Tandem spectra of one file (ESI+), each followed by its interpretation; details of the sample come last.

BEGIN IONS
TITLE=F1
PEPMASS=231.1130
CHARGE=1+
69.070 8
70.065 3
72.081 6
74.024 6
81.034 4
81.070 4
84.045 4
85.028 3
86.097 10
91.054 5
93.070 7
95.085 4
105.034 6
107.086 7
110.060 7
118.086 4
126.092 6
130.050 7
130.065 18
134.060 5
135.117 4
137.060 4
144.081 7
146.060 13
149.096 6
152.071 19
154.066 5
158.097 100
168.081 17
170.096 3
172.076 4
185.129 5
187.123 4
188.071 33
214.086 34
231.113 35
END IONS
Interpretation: Level 3: C13H14N2O2 | [M+H]+ | Tetrahydroharman-3-carboxylic acid or isomer | CC1NC(C(=O)O)Cc2c1[nH]c1ccccc21. (Alkaloids and derivatives / Harmala alkaloids). Elutes at 110 s.
Fragment ions: 74.024 = C2H4NO2+ | 130.065 = C9H8N+ | 144.081 = C10H10N+ | 146.060 = C9H8NO+ | 154.066 = C11H8N+ | 158.097 = C11H12N+ | 168.081 = C12H10N+ | 170.096 = C12H12N+ | 172.076 = C11H10NO+ | 187.123 = C12H15N2+ | 188.071 = C11H10NO2+ | 214.086 = C13H12NO2+ | 231.113 = C13H15N2O2+ (precursor)

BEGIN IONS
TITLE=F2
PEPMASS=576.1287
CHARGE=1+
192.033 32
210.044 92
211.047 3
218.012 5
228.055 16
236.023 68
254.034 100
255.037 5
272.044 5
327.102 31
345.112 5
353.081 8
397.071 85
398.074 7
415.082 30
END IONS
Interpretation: Not annotated. Elutes at 96 s.

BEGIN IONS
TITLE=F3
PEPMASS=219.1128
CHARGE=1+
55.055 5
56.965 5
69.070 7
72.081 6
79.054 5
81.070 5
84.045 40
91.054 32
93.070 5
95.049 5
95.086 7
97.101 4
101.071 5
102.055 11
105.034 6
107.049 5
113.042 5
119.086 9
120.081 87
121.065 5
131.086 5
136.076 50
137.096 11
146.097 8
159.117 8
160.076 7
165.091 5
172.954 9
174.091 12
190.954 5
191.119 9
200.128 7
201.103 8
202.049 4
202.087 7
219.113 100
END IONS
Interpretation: Likely formula C12H14N2O2 ([M+H]+, ion C12H15N2O2+). Elutes at 105 s.
Structure candidates for C12H14N2O2 [M+H]+, most likely first: Cyclo(L-Phe-Ala), CC1NC(=O)C(Cc2ccccc2)NC1=O (7%) | Primidone, CCC1(c2ccccc2)C(O)=NCN=C1O (3%) | none of these (90%)
Fragment ions: 55.055 = C4H7+ | 69.070 = C5H9+ | 72.081 = C4H10N+ | 79.054 = C6H7+ | 81.070 = C6H9+ | 84.045 = C4H6NO+ | 91.054 = C7H7+ | 93.070 = C7H9+ | 95.049 = C6H7O+ | 95.086 = C7H11+ | 101.071 = C4H9N2O+ | 102.055 = C4H8NO2+ | 105.034 = C7H5O+ | 107.049 = C7H7O+ | 119.086 = C9H11+ | 120.081 = C8H10N+ | 121.065 = C8H9O+ | 131.086 = C10H11+ | 136.076 = C8H10NO+ | 137.096 = C9H13O+ | 146.097 = C10H12N+ | 160.076 = C10H10NO+ | 165.091 = C10H13O2+ | 174.091 = C11H12NO+ | 191.119 = C11H15N2O+ | 201.103 = C12H13N2O+ | 202.087 = C12H12NO2+ | 219.113 = C12H15N2O2+ (precursor)

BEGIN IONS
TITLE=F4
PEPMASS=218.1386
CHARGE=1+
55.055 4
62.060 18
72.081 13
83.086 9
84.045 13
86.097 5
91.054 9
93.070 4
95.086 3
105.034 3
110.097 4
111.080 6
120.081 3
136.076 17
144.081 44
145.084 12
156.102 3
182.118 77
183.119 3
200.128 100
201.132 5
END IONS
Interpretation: The ion is C10H20NO4+. Elutes at 101 s.
Fragment ions: 62.060 = C2H8NO+ | 72.081 = C4H10N+ | 83.086 = C6H11+ | 84.045 = C4H6NO+ | 86.097 = C5H12N+ | 91.054 = C7H7+ | 110.097 = C7H12N+ | 111.080 = C7H11O+ | 136.076 = C8H10NO+ | 182.118 = C10H16NO2+ | 200.128 = C10H18NO3+

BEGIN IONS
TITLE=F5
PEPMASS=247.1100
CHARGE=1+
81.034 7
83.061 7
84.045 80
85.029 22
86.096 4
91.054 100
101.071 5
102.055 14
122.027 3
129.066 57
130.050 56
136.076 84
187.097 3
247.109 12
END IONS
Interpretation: Likely formula C13H14N2O3 ([M+H]+, ion C13H15N2O3+). Elutes at 106 s.
Structure candidates, most likely first: Phenylacetylglutamine, NC(=O)CCC(NC(=O)Cc1ccccc1)C(=O)O as [M+H-H2O]+ (8%) | Antineoplaston A10, O=C1CCC(NC(=O)Cc2ccccc2)C(=O)N1 as [M+H]+ (5%) | none of these (87%)
Fragment ions: 81.034 = C5H5O+ | 83.061 = C4H7N2+ | 84.045 = C4H6NO+ | 85.029 = C4H5O2+ | 91.054 = C7H7+ | 101.071 = C4H9N2O+ | 102.055 = C4H8NO2+ | 129.066 = C5H9N2O2+ | 130.050 = C5H8NO3+ | 136.076 = C8H10NO+ | 247.109 = C13H15N2O3+ (precursor)

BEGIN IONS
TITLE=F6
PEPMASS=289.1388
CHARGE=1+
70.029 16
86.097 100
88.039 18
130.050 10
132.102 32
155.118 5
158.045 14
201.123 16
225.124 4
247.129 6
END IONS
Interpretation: Likely formula C12H20N2O6 ([M+H]+, ion C12H21N2O6+). Elutes at 109 s.
Fragment ions: 70.029 = C3H4NO+ | 86.097 = C5H12N+ | 88.039 = C3H6NO2+ | 130.050 = C5H8NO3+ | 132.102 = C6H14NO2+ | 155.118 = C8H15N2O+ | 158.045 = C6H8NO4+ | 201.123 = C9H17N2O3+ | 225.124 = C11H17N2O3+ | 247.129 = C10H19N2O5+

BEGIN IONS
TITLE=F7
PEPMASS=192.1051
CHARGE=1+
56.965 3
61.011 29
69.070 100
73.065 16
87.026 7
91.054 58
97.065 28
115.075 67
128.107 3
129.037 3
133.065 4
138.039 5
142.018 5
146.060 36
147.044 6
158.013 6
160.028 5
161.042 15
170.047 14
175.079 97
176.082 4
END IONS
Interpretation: The ion is C8H18NO2S+. Elutes at 102 s.
Fragment ions: 61.011 = C2H5S+ | 69.070 = C5H9+ | 73.065 = C4H9O+ | 87.026 = C4H7S+ | 91.054 = C7H7+ | 97.065 = C6H9O+ | 115.075 = C6H11O2+ | 175.079 = C8H15O2S+

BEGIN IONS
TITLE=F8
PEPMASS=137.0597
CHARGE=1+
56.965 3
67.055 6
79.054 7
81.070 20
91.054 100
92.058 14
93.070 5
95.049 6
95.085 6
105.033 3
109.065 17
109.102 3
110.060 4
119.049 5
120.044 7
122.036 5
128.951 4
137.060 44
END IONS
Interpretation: The ion is C8H9O2+. Elutes at 105 s.
Fragment ions: 67.055 = C5H7+ | 79.054 = C6H7+ | 81.070 = C6H9+ | 91.054 = C7H7+ | 93.070 = C7H9+ | 95.049 = C6H7O+ | 109.065 = C7H9O+ | 119.049 = C8H7O+ | 137.060 = C8H9O2+ (precursor)

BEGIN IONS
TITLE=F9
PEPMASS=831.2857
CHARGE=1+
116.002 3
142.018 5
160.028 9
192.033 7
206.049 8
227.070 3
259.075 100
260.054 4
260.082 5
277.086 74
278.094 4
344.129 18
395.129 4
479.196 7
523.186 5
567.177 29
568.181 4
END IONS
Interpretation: No confident match or formula. Elutes at 103 s.

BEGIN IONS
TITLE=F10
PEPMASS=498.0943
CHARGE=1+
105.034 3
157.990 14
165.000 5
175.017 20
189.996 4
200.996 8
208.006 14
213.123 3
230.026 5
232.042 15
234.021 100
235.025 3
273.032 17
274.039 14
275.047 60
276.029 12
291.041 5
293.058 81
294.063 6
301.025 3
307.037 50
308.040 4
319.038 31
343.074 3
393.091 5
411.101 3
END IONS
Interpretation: Unknown. Elutes at 95 s.

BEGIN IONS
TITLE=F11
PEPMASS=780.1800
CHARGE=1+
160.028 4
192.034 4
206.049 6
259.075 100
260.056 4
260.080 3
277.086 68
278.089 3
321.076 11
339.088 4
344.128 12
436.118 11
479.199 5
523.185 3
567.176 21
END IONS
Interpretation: Unknown. Elutes at 96 s.

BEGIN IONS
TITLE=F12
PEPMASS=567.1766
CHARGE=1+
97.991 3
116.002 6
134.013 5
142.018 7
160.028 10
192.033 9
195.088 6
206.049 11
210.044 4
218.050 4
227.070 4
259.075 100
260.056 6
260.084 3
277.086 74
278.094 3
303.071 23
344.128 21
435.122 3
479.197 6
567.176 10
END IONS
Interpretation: No annotation. Elutes at 102 s.

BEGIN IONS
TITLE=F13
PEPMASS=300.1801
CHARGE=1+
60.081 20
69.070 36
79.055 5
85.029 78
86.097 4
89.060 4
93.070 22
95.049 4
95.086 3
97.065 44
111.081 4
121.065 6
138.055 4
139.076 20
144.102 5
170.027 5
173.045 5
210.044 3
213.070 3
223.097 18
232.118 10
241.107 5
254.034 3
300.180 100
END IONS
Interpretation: [M+H]+ of CAR 8:2;O, C15H25NO5 (rule-based lipid annotation). Elutes at 107 s.
Fragment ions: 60.081 = C3H10N+ | 69.070 = C5H9+ | 79.055 = C6H7+ | 85.029 = C4H5O2+ | 86.097 = C5H12N+ | 89.060 = C4H9O2+ | 93.070 = C7H9+ | 95.049 = C6H7O+ | 97.065 = C6H9O+ | 111.081 = C7H11O+ | 121.065 = C8H9O+ | 138.055 = C7H8NO2+ | 139.076 = C8H11O2+ | 144.102 = C7H14NO2+ | 173.045 = C7H9O5+ | 223.097 = C12H15O4+ | 232.118 = C10H18NO5+ | 241.107 = C12H17O5+ | 300.180 = C15H26NO5+ (precursor)

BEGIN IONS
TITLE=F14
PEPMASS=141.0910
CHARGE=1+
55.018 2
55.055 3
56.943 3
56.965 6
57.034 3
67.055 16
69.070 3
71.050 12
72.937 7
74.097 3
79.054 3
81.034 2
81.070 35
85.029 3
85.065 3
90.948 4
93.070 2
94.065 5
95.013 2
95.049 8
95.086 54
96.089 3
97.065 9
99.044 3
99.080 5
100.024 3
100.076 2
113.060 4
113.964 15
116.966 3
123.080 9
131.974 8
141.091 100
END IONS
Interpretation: The ion is C8H13O2+. Elutes at 109 s.
Fragment ions: 55.055 = C4H7+ | 57.034 = C3H5O+ | 67.055 = C5H7+ | 69.070 = C5H9+ | 71.050 = C4H7O+ | 79.054 = C6H7+ | 81.070 = C6H9+ | 85.029 = C4H5O2+ | 85.065 = C5H9O+ | 95.049 = C6H7O+ | 95.086 = C7H11+ | 97.065 = C6H9O+ | 99.044 = C5H7O2+ | 99.080 = C6H11O+ | 113.060 = C6H9O2+ | 123.080 = C8H11O+ | 141.091 = C8H13O2+ (precursor)

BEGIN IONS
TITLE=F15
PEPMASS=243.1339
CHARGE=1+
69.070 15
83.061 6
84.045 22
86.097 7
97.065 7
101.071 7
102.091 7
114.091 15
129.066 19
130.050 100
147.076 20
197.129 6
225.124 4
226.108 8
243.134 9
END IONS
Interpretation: Likely formula C11H18N2O4 ([M+H]+, ion C11H19N2O4+). Elutes at 101 s.
Fragment ions: 69.070 = C5H9+ | 83.061 = C4H7N2+ | 84.045 = C4H6NO+ | 86.097 = C5H12N+ | 97.065 = C6H9O+ | 101.071 = C4H9N2O+ | 102.091 = C5H12NO+ | 114.091 = C6H12NO+ | 129.066 = C5H9N2O2+ | 130.050 = C5H8NO3+ | 147.076 = C5H11N2O3+ | 197.129 = C10H17N2O2+ | 226.108 = C11H16NO4+ | 243.134 = C11H19N2O4+ (precursor)

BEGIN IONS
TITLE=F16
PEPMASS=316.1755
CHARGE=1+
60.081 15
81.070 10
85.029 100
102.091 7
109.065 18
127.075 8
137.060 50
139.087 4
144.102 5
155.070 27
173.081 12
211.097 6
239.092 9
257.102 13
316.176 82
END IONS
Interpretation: Fragments are those of a acylcarnitine. Mass fits CAR 8:2;O2, C15H25NO6, as [M+H]+. Elutes at 97 s.
Fragment ions: 60.081 = C3H10N+ | 81.070 = C6H9+ | 85.029 = C4H5O2+ | 102.091 = C5H12NO+ | 109.065 = C7H9O+ | 127.075 = C7H11O2+ | 137.060 = C8H9O2+ | 144.102 = C7H14NO2+ | 155.070 = C8H11O3+ | 173.081 = C8H13O4+ | 211.097 = C11H15O4+ | 239.092 = C12H15O5+ | 257.102 = C12H17O6+ | 316.176 = C15H26NO6+ (precursor)

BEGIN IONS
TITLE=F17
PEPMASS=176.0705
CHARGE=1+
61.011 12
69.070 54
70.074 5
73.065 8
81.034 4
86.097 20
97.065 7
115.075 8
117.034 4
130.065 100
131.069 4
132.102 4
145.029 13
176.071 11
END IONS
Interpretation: The ion is C10H10NO2+. Elutes at 102 s.
Fragment ions: 117.034 = C8H5O+ | 130.065 = C9H8N+ | 145.029 = C9H5O2+ | 176.071 = C10H10NO2+ (precursor)

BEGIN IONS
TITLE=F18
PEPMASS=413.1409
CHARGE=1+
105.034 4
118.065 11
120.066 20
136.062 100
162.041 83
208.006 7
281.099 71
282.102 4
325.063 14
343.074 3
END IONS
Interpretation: Neutral formula C15H20N6O8 ([M+H]+); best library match N6-Threonylcarbamoyladenosine, SMILES c12ncnc(NC(=O)NC(C(=O)O)C(C)O)c1ncn2C1OC(CO)C(O)C1O. Elutes at 99 s.
Fragment ions: 120.066 = C4H10NO3+ | 136.062 = C5H6N5+ protonated adenine | 162.041 = C6H4N5O+ | 281.099 = C10H13N6O4+

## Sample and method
Organism or sample type: Homo sapiens
Acquired on: Q Exactive
Run details: clinical group: healthy; method: C18 positive ESI, Q Exactive; extract: methanol; material: urine
Dataset: Amerindians UrbanizationGradient
